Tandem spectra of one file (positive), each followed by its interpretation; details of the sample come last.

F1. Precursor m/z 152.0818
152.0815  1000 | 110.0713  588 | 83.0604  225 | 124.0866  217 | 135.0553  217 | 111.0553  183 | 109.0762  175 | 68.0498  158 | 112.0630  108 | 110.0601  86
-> Ion formula C7H10N3O+; adduct and structure open. (p = 1.00). Retention 11.7 min.
Annotated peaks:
  68.0498: C4H6N+ (loss of C3H4N2O)
  83.0604: C4H7N2+ (loss of C3H3NO)
  109.0762: C6H9N2+ (loss of HNCO)
  110.0601: C6H8NO+ (loss of CH2N2)
  110.0713: C5H8N3+ (loss of C2H2O)
  111.0553: C5H7N2O+ (loss of C2H3N)
  124.0866: C6H10N3+ (loss of CO)
  135.0553: C7H7N2O+ (loss of NH3)
  152.0815: C7H10N3O+ (precursor)

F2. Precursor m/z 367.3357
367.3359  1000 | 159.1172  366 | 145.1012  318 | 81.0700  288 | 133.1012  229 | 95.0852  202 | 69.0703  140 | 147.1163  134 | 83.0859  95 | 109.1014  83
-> Ion formula C27H43+; adduct and structure open. (p = 0.98). Retention 11.8 min.
Annotated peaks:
  69.0703: C5H9+
  81.0700: C6H9+
  83.0859: C6H11+
  95.0852: C7H11+
  109.1014: C8H13+
  133.1012: C10H13+
  145.1012: C11H13+
  147.1163: C11H15+
  159.1172: C12H15+
  367.3359: C27H43+ (precursor)

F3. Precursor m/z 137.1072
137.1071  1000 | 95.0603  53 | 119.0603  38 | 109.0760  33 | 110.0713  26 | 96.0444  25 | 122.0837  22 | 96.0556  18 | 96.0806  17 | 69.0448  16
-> Ion formula C8H13N2+; adduct and structure open. Likely class: Diazines. (p = 1.00). Retention 11.8 min.
Annotated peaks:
  69.0448: C3H5N2+ (loss of C5H8)
  95.0603: C5H7N2+ (loss of C3H6)
  96.0806: C6H10N+ (loss of C2H3N)
  109.0760: C6H9N2+ (loss of C2H4)
  122.0837: C7H10N2+•
  137.1071: C8H13N2+ (precursor)

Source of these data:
Source: Rattus
MS platform: Q Exactive
Preparation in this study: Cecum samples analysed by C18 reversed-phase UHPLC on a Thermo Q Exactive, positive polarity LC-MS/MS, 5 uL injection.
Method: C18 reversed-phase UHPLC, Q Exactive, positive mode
Material: cecum
Data set: SEED - Rat Cecum
Keywords: SEED, CMI, rat, cecum
